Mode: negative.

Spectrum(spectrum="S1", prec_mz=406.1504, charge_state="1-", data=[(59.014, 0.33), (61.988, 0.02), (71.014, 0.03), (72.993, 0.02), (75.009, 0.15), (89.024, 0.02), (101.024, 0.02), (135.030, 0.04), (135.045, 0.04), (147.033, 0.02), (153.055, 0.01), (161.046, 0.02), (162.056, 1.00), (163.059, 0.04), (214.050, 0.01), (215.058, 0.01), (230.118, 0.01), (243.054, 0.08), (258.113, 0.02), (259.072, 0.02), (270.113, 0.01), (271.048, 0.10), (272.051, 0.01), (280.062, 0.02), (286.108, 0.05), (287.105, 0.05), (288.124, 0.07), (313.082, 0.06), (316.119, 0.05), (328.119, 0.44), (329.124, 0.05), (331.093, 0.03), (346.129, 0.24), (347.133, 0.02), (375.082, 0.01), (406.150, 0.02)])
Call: Composition C20H24NO8-; not identified further. Estimated probability 0.90. CE 27.5.
Annotated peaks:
59.014: C2H3O2-
75.009: C2H3O3-
135.030: C4H7O5-
162.056: C9H8NO2-
286.108: C16H16NO4-
288.124: C16H18NO4-
316.119: C17H18NO5- (C3H6O3 lost)
328.119: C18H18NO5- (C2H6O3 lost)
346.129: C18H20NO6- (C2H4O2 lost)
406.150: precursor

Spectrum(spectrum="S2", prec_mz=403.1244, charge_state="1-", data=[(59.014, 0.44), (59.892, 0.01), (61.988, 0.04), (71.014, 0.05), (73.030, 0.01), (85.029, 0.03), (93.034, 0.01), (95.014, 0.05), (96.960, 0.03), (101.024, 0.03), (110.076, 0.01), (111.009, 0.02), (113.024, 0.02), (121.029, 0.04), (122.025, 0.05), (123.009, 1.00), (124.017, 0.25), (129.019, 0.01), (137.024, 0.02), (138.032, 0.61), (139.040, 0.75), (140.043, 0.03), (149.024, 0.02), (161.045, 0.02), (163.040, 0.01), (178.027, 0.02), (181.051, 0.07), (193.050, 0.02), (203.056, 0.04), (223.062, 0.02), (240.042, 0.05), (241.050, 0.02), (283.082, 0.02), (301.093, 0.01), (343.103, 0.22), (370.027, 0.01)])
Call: Composition C17H23O11-; not identified further. Estimated probability 1.00. CE 27.5.
Annotated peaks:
59.014: C2H3O2-
71.014: C3H3O2-
95.014: C5H3O2-
124.017: C6H4O3-•
138.032: C7H6O3-•
139.040: C7H7O3-
181.051: C9H9O4-
343.103: C15H19O9- (C2H4O2 lost)

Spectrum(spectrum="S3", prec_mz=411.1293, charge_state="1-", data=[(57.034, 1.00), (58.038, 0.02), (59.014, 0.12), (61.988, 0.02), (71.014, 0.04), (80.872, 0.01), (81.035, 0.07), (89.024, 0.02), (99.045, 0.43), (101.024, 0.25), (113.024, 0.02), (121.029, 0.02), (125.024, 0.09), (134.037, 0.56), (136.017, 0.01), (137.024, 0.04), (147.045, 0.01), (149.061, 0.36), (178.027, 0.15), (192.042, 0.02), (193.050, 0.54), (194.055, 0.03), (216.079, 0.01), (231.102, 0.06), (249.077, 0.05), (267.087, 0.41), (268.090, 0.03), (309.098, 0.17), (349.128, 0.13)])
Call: Likely formula C19H24O10 ([M-H]-, ion C19H23O10-). Class: Cinnamic acids and derivatives. Estimated probability 1.00. CE 27.5.
Annotated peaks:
57.034: C3H5O-
59.014: C2H3O2-
71.014: C3H3O2-
81.035: C5H5O-
99.045: C5H7O2-
101.024: C4H5O3-
125.024: C6H5O3-
134.037: C8H6O2-•
137.024: C7H5O3-
149.061: C9H9O2-
178.027: C9H6O4-•
193.050: C10H9O4-
231.102: C14H15O3-
249.077: C13H13O5-
267.087: C13H15O6-
309.098: C15H17O7-

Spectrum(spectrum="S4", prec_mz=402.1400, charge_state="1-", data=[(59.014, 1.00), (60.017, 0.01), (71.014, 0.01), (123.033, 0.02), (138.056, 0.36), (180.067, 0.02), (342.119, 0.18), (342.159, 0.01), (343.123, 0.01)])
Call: Tentative composition C17H24NO10-. Estimated probability 0.78. CE 27.5.
Annotated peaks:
59.014: C2H3O2-
138.056: C7H8NO2-
342.119: C15H20NO8- (C2H4O2 lost)

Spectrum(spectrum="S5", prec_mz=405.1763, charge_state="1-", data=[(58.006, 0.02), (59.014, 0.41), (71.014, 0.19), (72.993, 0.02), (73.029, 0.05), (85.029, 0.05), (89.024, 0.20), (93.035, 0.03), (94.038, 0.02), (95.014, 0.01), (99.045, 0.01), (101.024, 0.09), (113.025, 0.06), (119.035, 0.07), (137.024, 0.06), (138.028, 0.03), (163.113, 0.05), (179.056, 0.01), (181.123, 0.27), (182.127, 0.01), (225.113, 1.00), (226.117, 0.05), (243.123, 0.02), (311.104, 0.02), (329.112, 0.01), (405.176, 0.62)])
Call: Composition C18H29O10-; not identified further. Class: Fatty Acyls. Estimated probability 1.00. CE 27.5.
Annotated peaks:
59.014: C2H3O2-
71.014: C3H3O2-
73.029: C3H5O2-
85.029: C4H5O2-
89.024: C3H5O3-
101.024: C4H5O3-
113.025: C5H5O3-
119.035: C4H7O4-
137.024: C7H5O3-
163.113: C11H15O-
181.123: C11H17O2-
225.113: C12H17O4-
405.176: precursor

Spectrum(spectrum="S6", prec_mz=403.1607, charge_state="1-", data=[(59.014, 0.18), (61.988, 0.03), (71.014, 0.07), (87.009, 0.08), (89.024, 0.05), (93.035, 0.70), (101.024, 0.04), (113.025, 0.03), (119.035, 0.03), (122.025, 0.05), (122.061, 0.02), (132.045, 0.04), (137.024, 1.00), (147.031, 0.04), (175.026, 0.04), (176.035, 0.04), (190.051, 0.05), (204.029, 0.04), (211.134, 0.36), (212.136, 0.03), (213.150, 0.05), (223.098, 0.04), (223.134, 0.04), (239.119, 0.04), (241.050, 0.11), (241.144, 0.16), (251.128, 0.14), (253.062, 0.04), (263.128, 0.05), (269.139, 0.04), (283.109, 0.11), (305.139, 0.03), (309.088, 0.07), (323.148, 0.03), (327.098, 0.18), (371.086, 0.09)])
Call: Composition C18H27O10-; not identified further. Estimated probability 0.90. CE 27.5.
Annotated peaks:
59.014: C2H3O2-
71.014: C3H3O2-
87.009: C3H3O3-
89.024: C3H5O3-
93.035: C6H5O-
137.024: C7H5O3-
175.026: C6H7O6-
211.134: C12H19O3-
213.150: C12H21O3-
223.098: C12H15O4-
223.134: C13H19O3-
241.144: C13H21O4-
251.128: C14H19O4-
Ranked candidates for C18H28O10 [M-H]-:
CC(=CC=CCC(C)C(CC(=O)O)OC1OC(CO)C(O)C(O)C1O)C(=O)O: 10%
not listed: 90%

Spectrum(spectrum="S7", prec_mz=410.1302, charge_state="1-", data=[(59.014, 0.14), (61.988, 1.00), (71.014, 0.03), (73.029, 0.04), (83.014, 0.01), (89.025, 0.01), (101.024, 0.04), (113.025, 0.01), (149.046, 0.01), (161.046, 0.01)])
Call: The ion is best explained as C15H24NO12-. CE 27.5.
Annotated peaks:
59.014: C2H3O2-
101.024: C4H5O3-

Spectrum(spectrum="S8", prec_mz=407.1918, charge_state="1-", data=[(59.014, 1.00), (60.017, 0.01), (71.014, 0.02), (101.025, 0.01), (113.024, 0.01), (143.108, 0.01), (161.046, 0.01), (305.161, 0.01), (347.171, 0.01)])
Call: Composition C18H31O10-; not identified further. Estimated probability 0.99. CE 27.5.
Annotated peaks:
59.014: C2H3O2-

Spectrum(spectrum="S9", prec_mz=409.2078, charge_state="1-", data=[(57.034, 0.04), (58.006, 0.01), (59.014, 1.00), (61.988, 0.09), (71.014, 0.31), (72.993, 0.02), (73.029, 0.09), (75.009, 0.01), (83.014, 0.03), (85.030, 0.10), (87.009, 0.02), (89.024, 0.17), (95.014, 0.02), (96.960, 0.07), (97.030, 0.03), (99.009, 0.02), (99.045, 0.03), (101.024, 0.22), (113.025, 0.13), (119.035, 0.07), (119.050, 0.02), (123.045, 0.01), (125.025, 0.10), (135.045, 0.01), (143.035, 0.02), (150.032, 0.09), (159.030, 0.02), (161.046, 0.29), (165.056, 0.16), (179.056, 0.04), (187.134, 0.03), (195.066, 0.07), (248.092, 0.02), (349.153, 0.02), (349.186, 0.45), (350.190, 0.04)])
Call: Composition C18H33O10-; not identified further. Estimated probability 0.99. CE 27.5.
Annotated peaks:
57.034: C3H5O-
59.014: C2H3O2-
71.014: C3H3O2-
73.029: C3H5O2-
85.030: C4H5O2-
89.024: C3H5O3-
101.024: C4H5O3-
113.025: C5H5O3-
119.035: C4H7O4-
125.025: C6H5O3-
161.046: C6H9O5-
165.056: C9H9O3-
179.056: C6H11O6-
195.066: C10H11O4-
349.186: C16H29O8- (C2H4O2 lost)

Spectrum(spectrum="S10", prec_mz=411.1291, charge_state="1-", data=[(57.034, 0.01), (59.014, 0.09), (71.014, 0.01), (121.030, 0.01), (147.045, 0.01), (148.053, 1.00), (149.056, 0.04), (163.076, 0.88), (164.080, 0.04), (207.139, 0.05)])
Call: Likely formula C19H24O10 ([M-H]-, ion C19H23O10-). Estimated probability 0.91. CE 27.5.
Annotated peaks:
59.014: C2H3O2-
148.053: C9H8O2-•
163.076: C10H11O2-
207.139: C13H19O2-
Ranked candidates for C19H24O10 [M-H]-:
C=CCc1ccc(OC2OC(COC(=O)CC(=O)O)C(O)C(O)C2O)c(OC)c1: 15%
not listed: 85%

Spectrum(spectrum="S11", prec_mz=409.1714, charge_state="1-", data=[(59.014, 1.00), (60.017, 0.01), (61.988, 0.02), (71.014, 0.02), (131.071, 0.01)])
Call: Tentative composition C17H29O11-. Estimated probability 0.73. CE 27.5.
Annotated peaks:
59.014: C2H3O2-

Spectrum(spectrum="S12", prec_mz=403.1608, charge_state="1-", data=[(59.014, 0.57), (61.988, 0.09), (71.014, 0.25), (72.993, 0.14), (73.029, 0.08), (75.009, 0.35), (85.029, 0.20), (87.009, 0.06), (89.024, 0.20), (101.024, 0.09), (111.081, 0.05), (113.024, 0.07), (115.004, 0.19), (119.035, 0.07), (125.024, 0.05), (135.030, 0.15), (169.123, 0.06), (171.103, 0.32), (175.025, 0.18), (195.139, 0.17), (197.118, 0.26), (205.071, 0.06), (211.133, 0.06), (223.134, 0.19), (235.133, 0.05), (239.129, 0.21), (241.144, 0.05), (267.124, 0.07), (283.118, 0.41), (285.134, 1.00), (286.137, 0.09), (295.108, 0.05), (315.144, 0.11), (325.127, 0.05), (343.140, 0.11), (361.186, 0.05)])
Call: Composition C18H27O10-; not identified further. Estimated probability 0.99. CE 27.5.
Annotated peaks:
59.014: C2H3O2-
71.014: C3H3O2-
72.993: C2HO3-
73.029: C3H5O2-
75.009: C2H3O3-
85.029: C4H5O2-
87.009: C3H3O3-
89.024: C3H5O3-
101.024: C4H5O3-
111.081: C7H11O-
113.024: C5H5O3-
115.004: C4H3O4-
119.035: C4H7O4-
125.024: C6H5O3-
135.030: C4H7O5-
169.123: C10H17O2-
171.103: C9H15O3-
175.025: C6H7O6-
195.139: C12H19O2-
197.118: C11H17O3-
223.134: C13H19O3-
235.133: C14H19O3-
239.129: C13H19O4-
241.144: C13H21O4-
267.124: C14H19O5-
283.118: C14H19O6-
285.134: C14H21O6-
315.144: C15H23O7- (C3H4O3 lost)
343.140: C16H23O8- (C2H4O2 lost)

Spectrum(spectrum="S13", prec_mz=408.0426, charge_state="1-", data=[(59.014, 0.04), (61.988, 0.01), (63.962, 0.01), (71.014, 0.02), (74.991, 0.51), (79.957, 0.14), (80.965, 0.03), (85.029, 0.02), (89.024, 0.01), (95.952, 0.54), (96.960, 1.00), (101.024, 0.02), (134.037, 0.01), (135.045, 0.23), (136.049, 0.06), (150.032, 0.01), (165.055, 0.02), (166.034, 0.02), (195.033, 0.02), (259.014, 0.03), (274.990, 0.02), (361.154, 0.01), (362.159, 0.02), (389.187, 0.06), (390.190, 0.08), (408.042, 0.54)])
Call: Putatively Benzyl glucosinolate (C14H19NO9S2, [M-H]-): O=S(=O)(O)ON=C(Cc1ccccc1)SC1OC(CO)C(O)C(O)C1O No standard was run, so an isomer is possible. CE 27.5.
Annotated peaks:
59.014: C2H3O2-
71.014: C3H3O2-
74.991: C2H3OS-
80.965: HO3S-
85.029: C4H5O2-
89.024: C3H5O3-
96.960: HO4S- hydrogen sulfate
101.024: C4H5O3-
166.034: C8H8NOS-
195.033: C6H11O5S- (piece *SC1OC(CO)C(O)C(O)C1O)
259.014: C6H11O9S-
274.990: C6H11O8S2-
408.042: precursor

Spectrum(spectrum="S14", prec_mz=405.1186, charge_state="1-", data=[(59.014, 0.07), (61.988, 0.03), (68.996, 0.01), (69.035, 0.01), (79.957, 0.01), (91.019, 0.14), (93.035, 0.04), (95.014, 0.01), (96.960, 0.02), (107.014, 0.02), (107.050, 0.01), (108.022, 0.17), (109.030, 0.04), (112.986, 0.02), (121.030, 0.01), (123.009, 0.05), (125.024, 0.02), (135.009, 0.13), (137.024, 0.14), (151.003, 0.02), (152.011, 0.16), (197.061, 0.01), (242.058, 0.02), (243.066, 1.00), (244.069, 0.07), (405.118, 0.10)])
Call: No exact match. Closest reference: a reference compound, O=C(Cc1ccccc1)c1ccc(OC2OC(CO)C(O)C(O)C2O)cc1O ([M-H]- 389.1242), shifted by +15.9949 (+O). 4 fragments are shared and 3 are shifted. Formula C20H22O9, [M-H]-. The scaffold is a hypothesis. CE 27.5.
Annotated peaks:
108.022: C6H4O2-•
109.030: C6H5O2-
125.024: C6H5O3-
152.011: C7H4O4-•
243.066: C14H11O4-
405.118: precursor

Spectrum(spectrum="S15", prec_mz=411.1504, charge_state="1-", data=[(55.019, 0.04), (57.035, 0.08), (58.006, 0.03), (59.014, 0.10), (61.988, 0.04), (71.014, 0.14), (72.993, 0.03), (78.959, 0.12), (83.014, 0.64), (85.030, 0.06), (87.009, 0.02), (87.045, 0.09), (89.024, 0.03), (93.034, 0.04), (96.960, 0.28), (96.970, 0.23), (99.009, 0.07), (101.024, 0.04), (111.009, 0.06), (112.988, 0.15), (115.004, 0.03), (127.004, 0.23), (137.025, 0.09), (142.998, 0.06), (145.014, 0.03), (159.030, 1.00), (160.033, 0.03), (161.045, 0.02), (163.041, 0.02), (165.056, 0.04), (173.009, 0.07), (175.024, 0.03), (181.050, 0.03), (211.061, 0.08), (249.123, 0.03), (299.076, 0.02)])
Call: Tentative composition C16H27O12-. Estimated probability 0.63. CE 27.5.
Annotated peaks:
55.019: C3H3O-
57.035: C3H5O-
59.014: C2H3O2-
71.014: C3H3O2-
83.014: C4H3O2-
85.030: C4H5O2-
87.045: C4H7O2-
93.034: C6H5O-
99.009: C4H3O3-
111.009: C5H3O3-
112.988: C4HO4-
127.004: C5H3O4-
137.025: C7H5O3-
142.998: C5H3O5-
159.030: C6H7O5-
165.056: C9H9O3-
173.009: C6H5O6-
211.061: C10H11O5-

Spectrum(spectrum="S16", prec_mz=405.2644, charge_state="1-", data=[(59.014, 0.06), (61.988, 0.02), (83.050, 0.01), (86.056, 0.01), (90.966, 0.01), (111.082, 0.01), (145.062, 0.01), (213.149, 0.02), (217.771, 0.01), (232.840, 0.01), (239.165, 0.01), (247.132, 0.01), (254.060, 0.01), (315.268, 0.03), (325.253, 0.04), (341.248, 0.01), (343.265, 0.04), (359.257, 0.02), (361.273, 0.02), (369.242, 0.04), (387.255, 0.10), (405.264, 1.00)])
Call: Composition C24H37O5-; not identified further. Class: Steroids and steroid derivatives. Estimated probability 1.00. CE 27.5.
Annotated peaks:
59.014: C2H3O2-
83.050: C5H7O-
111.082: C7H11O-
213.149: C12H21O3-
239.165: C14H23O3-
315.268: C22H35O- (C2H2O4 lost)
325.253: C23H33O- (CH4O4 lost)
341.248: C23H33O2- (CH2O2 + H2O lost)
343.265: C23H35O2- (CH2O3 lost)
387.255: C24H35O4- (H2O lost)
405.264: precursor

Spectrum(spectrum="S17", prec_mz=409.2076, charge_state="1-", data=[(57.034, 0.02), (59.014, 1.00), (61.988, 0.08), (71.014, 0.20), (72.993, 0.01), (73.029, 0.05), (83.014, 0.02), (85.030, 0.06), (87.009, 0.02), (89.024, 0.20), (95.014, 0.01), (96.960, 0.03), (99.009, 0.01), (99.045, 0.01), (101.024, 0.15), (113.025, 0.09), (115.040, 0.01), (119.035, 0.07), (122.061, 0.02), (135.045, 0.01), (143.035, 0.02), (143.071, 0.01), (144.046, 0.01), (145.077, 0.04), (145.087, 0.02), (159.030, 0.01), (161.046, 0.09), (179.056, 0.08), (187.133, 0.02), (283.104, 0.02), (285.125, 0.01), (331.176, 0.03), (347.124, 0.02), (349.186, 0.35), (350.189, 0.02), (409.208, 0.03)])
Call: Composition C18H33O10-; not identified further. Estimated probability 0.99. CE 27.5.
Annotated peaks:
59.014: C2H3O2-
71.014: C3H3O2-
73.029: C3H5O2-
85.030: C4H5O2-
89.024: C3H5O3-
101.024: C4H5O3-
113.025: C5H5O3-
119.035: C4H7O4-
161.046: C6H9O5-
179.056: C6H11O6-
349.186: C16H29O8- (C2H4O2 lost)
409.208: precursor

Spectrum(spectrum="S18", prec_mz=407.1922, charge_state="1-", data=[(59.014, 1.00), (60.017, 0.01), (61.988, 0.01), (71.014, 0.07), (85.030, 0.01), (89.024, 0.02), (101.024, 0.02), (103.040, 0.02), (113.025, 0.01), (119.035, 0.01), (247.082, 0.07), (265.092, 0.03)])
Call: Composition C18H31O10-; not identified further. Estimated probability 0.99. CE 27.5.
Annotated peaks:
59.014: C2H3O2-
71.014: C3H3O2-
247.082: C10H15O7-

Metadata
Study organism: Erythrina variegata
MS platform: Q Exactive
Project: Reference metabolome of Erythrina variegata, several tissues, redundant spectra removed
